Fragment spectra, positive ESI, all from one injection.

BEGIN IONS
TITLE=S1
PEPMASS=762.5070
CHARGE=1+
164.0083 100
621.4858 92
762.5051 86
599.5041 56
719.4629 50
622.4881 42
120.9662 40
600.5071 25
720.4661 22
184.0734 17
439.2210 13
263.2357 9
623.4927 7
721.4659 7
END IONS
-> The ion is C41H74NNaO8P+. Estimated probability 0.95. RT 10.8 min.
Peak formulas, by exact mass: 164.0083: C2H8NNaO4P+ | 263.2357: C16H32NaO+ | 621.4858: C39H66NaO4+ | 719.4629: C39H69NaO8P+ | 762.5051: precursor

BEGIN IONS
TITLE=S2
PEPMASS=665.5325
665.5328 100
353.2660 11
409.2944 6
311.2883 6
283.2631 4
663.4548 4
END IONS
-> Not annotated. RT 11.2 min.

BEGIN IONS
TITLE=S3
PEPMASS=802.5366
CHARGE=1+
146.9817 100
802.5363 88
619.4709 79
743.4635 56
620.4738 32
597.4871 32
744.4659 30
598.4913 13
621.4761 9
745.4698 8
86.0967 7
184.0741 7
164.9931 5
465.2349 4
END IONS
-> [M+Na]+ of PC 36:5, C44H78NO8P. Estimated probability 0.98. RT 11.5 min.
Peak formulas, by exact mass: 86.0967: C5H12N+ | 146.9817: C2H5NaO4P+ | 164.9931: C2H7NaO5P+ | 743.4635: C41H69NaO8P+ | 802.5363: precursor

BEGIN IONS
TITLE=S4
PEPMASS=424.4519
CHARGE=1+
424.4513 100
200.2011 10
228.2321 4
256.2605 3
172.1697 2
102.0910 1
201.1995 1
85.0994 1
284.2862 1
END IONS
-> Ion C28H58NO+, likely [M+H]+ of C28H57NO; structure open. Estimated probability 0.97. RT 11.4 min.
Possible structures for C28H57NO [M+H]+ (probability): N-hexadecyldodecanamide, CCCCCCCCCCCCCCCCNC(=O)CCCCCCCCCCC (0.46) | N-dodecylhexadecanamide, CCCCCCCCCCCCCCCC(=O)NCCCCCCCCCCCC (0.14) | N-octadecyldecanamide, CCCCCCCCCCCCCCCCCCNC(=O)CCCCCCCCC (0.07) | N-octylicosanamide, CCCCCCCCCCCCCCCCCCCC(=O)NCCCCCCCC (0.04) | N-tetradecyltetradecanamide, CCCCCCCCCCCCCCNC(=O)CCCCCCCCCCCCC (0.03) | not listed (0.26)
Peak formulas, by exact mass: 102.0910: C5H12NO+ | 172.1697: C10H22NO+ | 200.2011: C12H26NO+ | 228.2321: C14H30NO+ | 424.4513: precursor

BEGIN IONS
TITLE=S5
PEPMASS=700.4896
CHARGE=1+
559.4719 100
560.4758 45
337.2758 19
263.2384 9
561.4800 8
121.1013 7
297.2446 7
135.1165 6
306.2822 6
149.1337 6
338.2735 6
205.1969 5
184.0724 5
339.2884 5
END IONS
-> phosphatidylethanolamine; PE 33:3; C38H70NO8P; [M+H]+. RT 10.4 min.
Peak formulas, by exact mass: 121.1013: C9H13+ | 135.1165: C10H15+ | 149.1337: C11H17+ | 263.2384: C18H31O+ | 297.2446: C18H33O3+ | 337.2758: C21H37O3+ | 339.2884: C21H39O3+ | 559.4719: C36H63O4+

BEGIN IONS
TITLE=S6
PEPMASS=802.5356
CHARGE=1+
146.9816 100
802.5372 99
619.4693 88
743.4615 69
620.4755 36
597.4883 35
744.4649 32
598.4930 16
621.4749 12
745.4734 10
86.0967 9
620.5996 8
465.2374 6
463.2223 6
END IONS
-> [M+Na]+ of PC 36:5, C44H78NO8P. Estimated probability 0.98. RT 12.0 min.
Peak formulas, by exact mass: 86.0967: C5H12N+ | 146.9816: C2H5NaO4P+ | 463.2223: C23H37NaO6P+ | 465.2374: C23H39NaO6P+ | 743.4615: C41H69NaO8P+ | 802.5372: precursor

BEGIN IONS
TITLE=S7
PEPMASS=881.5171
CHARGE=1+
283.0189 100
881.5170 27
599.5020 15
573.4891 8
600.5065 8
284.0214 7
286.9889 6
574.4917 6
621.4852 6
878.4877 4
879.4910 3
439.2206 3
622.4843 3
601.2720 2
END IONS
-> Ion C45H79NaO13P+, likely [M+Na]+ of C45H79O13P; structure open. Estimated probability 0.97. RT 10.6 min.
Peak formulas, by exact mass: 283.0189: C6H13NaO9P+ | 881.5170: precursor

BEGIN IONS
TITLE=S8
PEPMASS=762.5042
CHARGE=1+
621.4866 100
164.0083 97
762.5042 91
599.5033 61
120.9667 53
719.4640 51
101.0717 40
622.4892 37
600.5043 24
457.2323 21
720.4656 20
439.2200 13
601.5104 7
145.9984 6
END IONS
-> Ion C41H74NNaO8P+, likely [M+Na]+ of C41H74NO8P; structure open. Estimated probability 0.94. RT 11.9 min.
Peak formulas, by exact mass: 145.9984: C2H6NNaO3P+ | 164.0083: C2H8NNaO4P+ | 457.2323: C21H39NaO7P+ | 621.4866: C39H66NaO4+ | 719.4640: C39H69NaO8P+ | 762.5042: precursor

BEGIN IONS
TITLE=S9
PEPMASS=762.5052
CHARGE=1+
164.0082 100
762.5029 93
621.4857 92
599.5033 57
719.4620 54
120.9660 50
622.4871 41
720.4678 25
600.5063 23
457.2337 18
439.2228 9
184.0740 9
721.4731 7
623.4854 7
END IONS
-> The ion is C41H74NNaO8P+. Estimated probability 0.95. RT 11.4 min.
Peak formulas, by exact mass: 164.0082: C2H8NNaO4P+ | 439.2228: C21H37NaO6P+ | 621.4857: C39H66NaO4+ | 719.4620: C39H69NaO8P+ | 762.5029: precursor

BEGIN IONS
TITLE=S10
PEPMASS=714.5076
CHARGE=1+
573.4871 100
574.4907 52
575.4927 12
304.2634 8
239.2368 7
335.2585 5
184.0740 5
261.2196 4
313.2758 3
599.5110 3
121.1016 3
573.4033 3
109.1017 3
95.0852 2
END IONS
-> phosphatidylethanolamine; PE 34:3; C39H72NO8P; [M+H]+. RT 13.2 min.
Peak formulas, by exact mass: 239.2368: C16H31O+ | 304.2634: C20H34NO+ | 335.2585: C21H35O3+ | 573.4871: C37H65O4+

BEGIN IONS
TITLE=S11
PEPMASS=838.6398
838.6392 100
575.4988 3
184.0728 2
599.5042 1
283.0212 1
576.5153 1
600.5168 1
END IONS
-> Unassigned. RT 11.3 min.

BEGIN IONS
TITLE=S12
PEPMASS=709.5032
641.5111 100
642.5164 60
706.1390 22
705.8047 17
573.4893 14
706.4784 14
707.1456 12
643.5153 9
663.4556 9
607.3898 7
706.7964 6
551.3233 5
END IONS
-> No confident match or formula. RT 12.1 min.

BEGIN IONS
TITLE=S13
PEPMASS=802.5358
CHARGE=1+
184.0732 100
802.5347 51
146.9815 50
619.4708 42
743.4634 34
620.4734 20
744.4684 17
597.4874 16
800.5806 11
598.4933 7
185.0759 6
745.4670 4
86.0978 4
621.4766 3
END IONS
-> The ion is C44H78NNaO8P+. Class: Glycerophospholipids. Estimated probability 0.94. RT 11.0 min.
Peak formulas, by exact mass: 146.9815: C2H5NaO4P+ | 743.4634: C41H69NaO8P+ | 802.5347: precursor

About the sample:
Source given for the study: food metagenome
Mass spectrometer: maXis
Study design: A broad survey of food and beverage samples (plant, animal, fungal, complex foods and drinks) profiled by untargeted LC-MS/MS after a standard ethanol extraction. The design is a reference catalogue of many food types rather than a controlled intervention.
Food category: food_source_plant
Setting: solid material, frozen
Material: Lentils_dry_cooked_NS_as_to_fat_added_in_cooking
Extract: ethanol-water (19:1)
Method: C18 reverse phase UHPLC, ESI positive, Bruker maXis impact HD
Dataset: GFOP - Food - Beverage - Data set 1
